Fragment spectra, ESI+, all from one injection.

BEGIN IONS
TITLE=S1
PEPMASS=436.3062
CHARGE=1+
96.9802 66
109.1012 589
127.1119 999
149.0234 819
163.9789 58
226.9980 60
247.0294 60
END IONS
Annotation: Ion C25H42NO5+, likely [M+NH4]+ of C25H38O5; structure open. Observed at 7.1 min.
Peaks: m/z 149.0234 C8H5O3+ | m/z 127.1119 C8H15O+ | m/z 109.1012 C8H13+

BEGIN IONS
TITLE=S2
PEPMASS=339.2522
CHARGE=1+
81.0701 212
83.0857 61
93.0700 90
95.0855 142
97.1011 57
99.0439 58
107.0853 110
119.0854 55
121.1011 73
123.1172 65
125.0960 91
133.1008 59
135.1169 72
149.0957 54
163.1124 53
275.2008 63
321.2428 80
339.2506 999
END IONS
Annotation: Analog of FA 20:3; mass difference +31.9898, +O2. That gives C20H34O4 ([M+H]+). Treat the relationship as a lead only. Observed at 5.8 min.
Peaks: m/z 339.2506 C20H35O4+ precursor | m/z 275.2008 C18H27O2+ | m/z 163.1124 C11H15O+ | m/z 149.0957 C10H13O+ | m/z 135.1169 C10H15+ | m/z 133.1008 C10H13+ | m/z 125.0960 C8H13O+ | m/z 123.1172 C9H15+ | m/z 121.1011 C9H13+ | m/z 119.0854 C9H11+ | m/z 107.0853 C8H11+ | m/z 99.0439 C5H7O2+ | m/z 97.1011 C7H13+ | m/z 95.0855 C7H11+ | m/z 93.0700 C7H9+ | m/z 83.0857 C6H11+ | m/z 81.0701 C6H9+

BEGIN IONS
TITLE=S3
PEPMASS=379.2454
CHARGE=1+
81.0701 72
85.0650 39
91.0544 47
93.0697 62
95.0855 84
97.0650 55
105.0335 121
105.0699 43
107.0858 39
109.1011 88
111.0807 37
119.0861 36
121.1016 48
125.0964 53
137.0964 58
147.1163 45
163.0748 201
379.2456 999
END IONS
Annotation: The ion is C20H36NaO5+. Another ion of the same compound would help confirm this. Observed at 6.0 min.
Peaks: m/z 379.2456 C20H36NaO5+ precursor | m/z 163.0748 C10H11O2+ | m/z 147.1163 C11H15+ | m/z 137.0964 C9H13O+ | m/z 125.0964 C8H13O+ | m/z 121.1016 C9H13+ | m/z 119.0861 C9H11+ | m/z 111.0807 C7H11O+ | m/z 109.1011 C8H13+ | m/z 107.0858 C8H11+ | m/z 105.0699 C8H9+ | m/z 105.0335 C7H5O+ | m/z 97.0650 C6H9O+ | m/z 95.0855 C7H11+ | m/z 93.0697 C7H9+ | m/z 91.0544 C7H7+ | m/z 85.0650 C5H9O+ | m/z 81.0701 C6H9+

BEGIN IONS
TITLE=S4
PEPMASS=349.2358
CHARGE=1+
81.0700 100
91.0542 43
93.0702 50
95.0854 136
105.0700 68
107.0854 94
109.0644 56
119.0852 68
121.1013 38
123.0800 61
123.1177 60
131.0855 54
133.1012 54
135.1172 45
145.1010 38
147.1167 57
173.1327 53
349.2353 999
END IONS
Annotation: The ion is C19H34NaO4+. Another ion of the same compound would help confirm this. Observed at 5.8 min.
Peaks: m/z 349.2353 C19H34NaO4+ precursor | m/z 173.1327 C13H17+ | m/z 147.1167 C11H15+ | m/z 145.1010 C11H13+ | m/z 135.1172 C10H15+ | m/z 133.1012 C10H13+ | m/z 131.0855 C10H11+ | m/z 123.1177 C9H15+ | m/z 121.1013 C9H13+ | m/z 119.0852 C9H11+ | m/z 109.0644 C7H9O+ | m/z 107.0854 C8H11+ | m/z 105.0700 C8H9+ | m/z 95.0854 C7H11+ | m/z 93.0702 C7H9+ | m/z 91.0542 C7H7+ | m/z 81.0700 C6H9+

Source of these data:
Source given for the study: Homo sapiens
Acquired on: Q Exactive
Material: surface swab
Extract: ethanol
Setting: house
Dataset: Homechem LCMS data
Keywords: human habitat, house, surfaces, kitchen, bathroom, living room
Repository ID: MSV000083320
